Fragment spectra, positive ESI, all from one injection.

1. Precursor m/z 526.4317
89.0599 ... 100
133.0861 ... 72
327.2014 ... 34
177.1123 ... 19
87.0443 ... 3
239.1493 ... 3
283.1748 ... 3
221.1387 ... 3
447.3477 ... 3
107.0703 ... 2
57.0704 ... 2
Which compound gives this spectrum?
Ion C27H60NO8+, likely [M+NH4]+ of C27H56O8; structure open. Class: Organooxygen compounds. Estimated probability 0.99. Eluted at 5.6 min.
Chance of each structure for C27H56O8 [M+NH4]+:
  CCCCCCCCCCCCCOCCOCCOCCOCCOCCOCCOCCO (0.19)
  CCCCCCCCCCCC(C)OCCOCCOCCOCCOCCOCCOCCO (in silico) (0.10)
  not listed (0.71)
Peak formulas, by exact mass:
  327.2014 C14H31O8+ loss of C13H29N

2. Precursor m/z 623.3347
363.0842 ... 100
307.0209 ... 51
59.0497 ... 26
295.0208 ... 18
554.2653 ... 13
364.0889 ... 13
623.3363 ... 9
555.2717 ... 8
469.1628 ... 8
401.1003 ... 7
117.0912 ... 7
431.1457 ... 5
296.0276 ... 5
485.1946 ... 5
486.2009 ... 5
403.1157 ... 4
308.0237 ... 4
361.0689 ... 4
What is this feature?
Ion C38H48NaO6+, likely [M+Na]+ of C38H48O6; structure open. Estimated probability 0.97. Eluted at 5.7 min.
Chance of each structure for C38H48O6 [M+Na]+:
  CC(C)=CCCC1(C)C(CC=C(C)C)CC2(CC=C(C)C)C(=O)c3c(oc4c(O)c(O)ccc4c3=O)C1(CC=C(C)C)C2=O (0.15)
  C=C(C)C(CC=C(C)C)CC12CC(CC=C(C)C)C(C)(C)C(CC=C(C)C)(C1=O)c1oc3cc(O)c(O)cc3c(=O)c1C2=O (0.09)
  not listed (0.76)
Peak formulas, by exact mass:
  623.3363 precursor
  555.2717 C33H40NaO6+ loss of C5H8
  554.2653 C33H39NaO6+•
  469.1628 C27H26NaO6+ loss of C11H22
  431.1457 C24H24NaO6+ loss of C14H24
  403.1157 C22H20NaO6+
  401.1003 C22H18NaO6+
  363.0842 C19H16NaO6+
  307.0209 C15H8NaO6+
  295.0208 C14H8NaO6+
  117.0912 C6H13O2+
  59.0497 C3H7O+

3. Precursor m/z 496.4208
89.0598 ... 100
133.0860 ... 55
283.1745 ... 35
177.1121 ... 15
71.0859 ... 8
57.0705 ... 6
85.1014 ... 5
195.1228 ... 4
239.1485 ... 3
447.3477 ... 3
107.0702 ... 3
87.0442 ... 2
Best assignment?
Ion C26H58NO7+, likely [M+NH4]+ of C26H54O7; structure open. Class: Organooxygen compounds. Estimated probability 0.91. Eluted at 5.7 min.
Chance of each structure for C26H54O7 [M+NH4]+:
  3,6,9,12,15,18-Hexaoxadotriacontan-1-ol, CCCCCCCCCCCCCCOCCOCCOCCOCCOCCOCCO (0.30)
  CCCCCCCCCCCCC(C)OCCOCCOCCOCCOCCOCCO (in silico) (0.07)
  not listed (0.63)
Peak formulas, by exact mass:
  283.1745 C12H27O7+
  195.1228 C8H19O5+
  85.1014 C6H13+
  71.0859 C5H11+
  57.0705 C4H9+

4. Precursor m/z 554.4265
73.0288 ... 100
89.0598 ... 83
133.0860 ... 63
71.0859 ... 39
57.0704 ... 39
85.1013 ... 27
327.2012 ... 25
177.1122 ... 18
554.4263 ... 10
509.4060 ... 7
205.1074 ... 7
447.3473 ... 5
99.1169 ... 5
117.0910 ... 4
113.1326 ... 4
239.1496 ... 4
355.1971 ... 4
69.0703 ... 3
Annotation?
Ion C28H60NO9+, likely [M+NH4]+ of C28H56O9; structure open. Estimated probability 0.97. Eluted at 5.6 min.
Chance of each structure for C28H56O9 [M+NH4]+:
  CCCCCCCCCCCCCC(=O)OCCOCCOCCOCCOCCOCCOCCO (0.15)
  not listed (0.85)
Peak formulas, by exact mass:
  554.4263 precursor
  509.4060 C27H57O8+ loss of CH3NO
  327.2012 C14H31O8+
  205.1074 C9H17O5+
  177.1122 C8H17O4+
  133.0860 C6H13O3+
  117.0910 C6H13O2+
  99.1169 C7H15+
  89.0598 C4H9O2+
  85.1013 C6H13+
  73.0288 C3H5O2+
  71.0859 C5H11+
  57.0704 C4H9+

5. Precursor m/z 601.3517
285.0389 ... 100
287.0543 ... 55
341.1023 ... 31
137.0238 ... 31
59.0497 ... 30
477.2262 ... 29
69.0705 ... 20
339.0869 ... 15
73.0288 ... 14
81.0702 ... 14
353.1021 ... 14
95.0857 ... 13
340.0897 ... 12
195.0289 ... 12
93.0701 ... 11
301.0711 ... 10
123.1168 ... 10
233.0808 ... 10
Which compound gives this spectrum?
Ion C38H49O6+, likely [M+H]+ of C38H48O6; structure open. Class: Benzopyrans. This ion alone may not settle the call. Estimated probability 0.91. Eluted at 5.6 min.
Peak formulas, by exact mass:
  477.2262 C29H33O6+ loss of C9H16
  353.1021 C20H17O6+
  341.1023 C19H17O6+
  339.0869 C19H15O6+
  301.0711 C16H13O6+
  287.0543 C15H11O6+
  285.0389 C15H9O6+
  233.0808 C13H13O4+
  195.0289 C9H7O5+
  137.0238 C7H5O3+
  123.1168 C9H15+
  95.0857 C7H11+
  93.0701 C7H9+
  81.0702 C6H9+
  73.0288 C3H5O2+
  69.0705 C5H9+
  59.0497 C3H7O+

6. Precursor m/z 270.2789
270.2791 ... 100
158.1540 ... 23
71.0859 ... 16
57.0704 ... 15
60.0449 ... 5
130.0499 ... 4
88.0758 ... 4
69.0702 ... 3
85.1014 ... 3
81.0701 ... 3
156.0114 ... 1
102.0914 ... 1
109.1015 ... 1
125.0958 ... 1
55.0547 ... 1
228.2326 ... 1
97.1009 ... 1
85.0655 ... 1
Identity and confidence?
Ion C17H36NO+, likely [M+H]+ of C17H35NO; structure open. Estimated probability 0.92. Eluted at 5.7 min.
Chance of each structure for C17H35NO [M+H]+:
  N,N-bis(2-ethylhexyl)formamide, CCCCC(CC)CN(C=O)CC(CC)CCCC (0.28)
  N,N-dioctylformamide, CCCCCCCCN(C=O)CCCCCCCC (0.06)
  N-octylnonanamide, CCCCCCCCNC(=O)CCCCCCCC (0.04)
  not listed (0.62)
Peak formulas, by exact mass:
  270.2791 precursor
  158.1540 C9H20NO+ loss of C8H16
  125.0958 C8H13O+ loss of C9H23N
  109.1015 C8H13+ loss of C9H23NO
  102.0914 C5H12NO+ loss of C12H24
  88.0758 C4H10NO+ loss of C13H26
  85.1014 C6H13+ loss of C11H23NO
  81.0701 C6H9+ loss of C11H27NO
  71.0859 C5H11+ loss of C12H25NO
  69.0702 C5H9+
  60.0449 C2H6NO+
  57.0704 C4H9+
  55.0547 C4H7+

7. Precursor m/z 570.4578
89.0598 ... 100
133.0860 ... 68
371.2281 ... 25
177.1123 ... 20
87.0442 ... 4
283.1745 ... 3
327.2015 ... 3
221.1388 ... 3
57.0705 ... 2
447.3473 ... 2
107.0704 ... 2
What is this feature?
Ion C29H64NO9+, likely [M+NH4]+ of C29H60O9; structure open. Class: Organooxygen compounds. Estimated probability 0.96. Eluted at 5.6 min.
Chance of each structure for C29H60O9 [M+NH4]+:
  CCCCCCCCCCCC(C)OCCOCCOCCOCCOCCOCCOCCOCCO (0.26)
  CCCCCCCCCCCCCOCCOCCOCCOCCOCCOCCOCCOCCO (0.14)
  CCCCCCCCCCC(CC)OCCOCCOCCOCCOCCOCCOCCOCCO (in silico) (0.04)
  CCCCCCC(CCCCCC)OCCOCCOCCOCCOCCOCCOCCOCCO (in silico) (0.03)
  not listed (0.53)
Peak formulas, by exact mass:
  371.2281 C16H35O9+ loss of C13H29N
  177.1123 C8H17O4+
  133.0860 C6H13O3+
  89.0598 C4H9O2+

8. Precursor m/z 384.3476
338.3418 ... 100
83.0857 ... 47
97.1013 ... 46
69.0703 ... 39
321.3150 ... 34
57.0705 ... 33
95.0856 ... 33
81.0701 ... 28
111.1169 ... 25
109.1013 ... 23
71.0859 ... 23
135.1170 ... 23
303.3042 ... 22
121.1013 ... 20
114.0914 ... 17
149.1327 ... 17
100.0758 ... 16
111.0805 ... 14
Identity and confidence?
Ion C23H46NO3+, likely [M+H]+ of C23H45NO3; structure open. Estimated probability 0.98. Eluted at 5.8 min.
Peak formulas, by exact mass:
  338.3418 C22H44NO+ loss of CH2O2
  321.3150 C22H41O+ loss of CH5NO2
  303.3042 C22H39+ loss of CH7NO3
  149.1327 C11H17+
  135.1170 C10H15+
  121.1013 C9H13+
  114.0914 C6H12NO+
  111.1169 C8H15+
  111.0805 C7H11O+
  109.1013 C8H13+
  100.0758 C5H10NO+
  97.1013 C7H13+
  95.0856 C7H11+
  83.0857 C6H11+
  81.0701 C6H9+
  71.0859 C5H11+
  69.0703 C5H9+
  57.0705 C4H9+

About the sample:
Organism or sample type: Homo sapiens
Mass spectrometer: Q Exactive
Run details: method: C18 positive ESI, Q Exactive; material: urine; extract: methanol; clinical group: healthy
Data set: Amerindians UrbanizationGradient
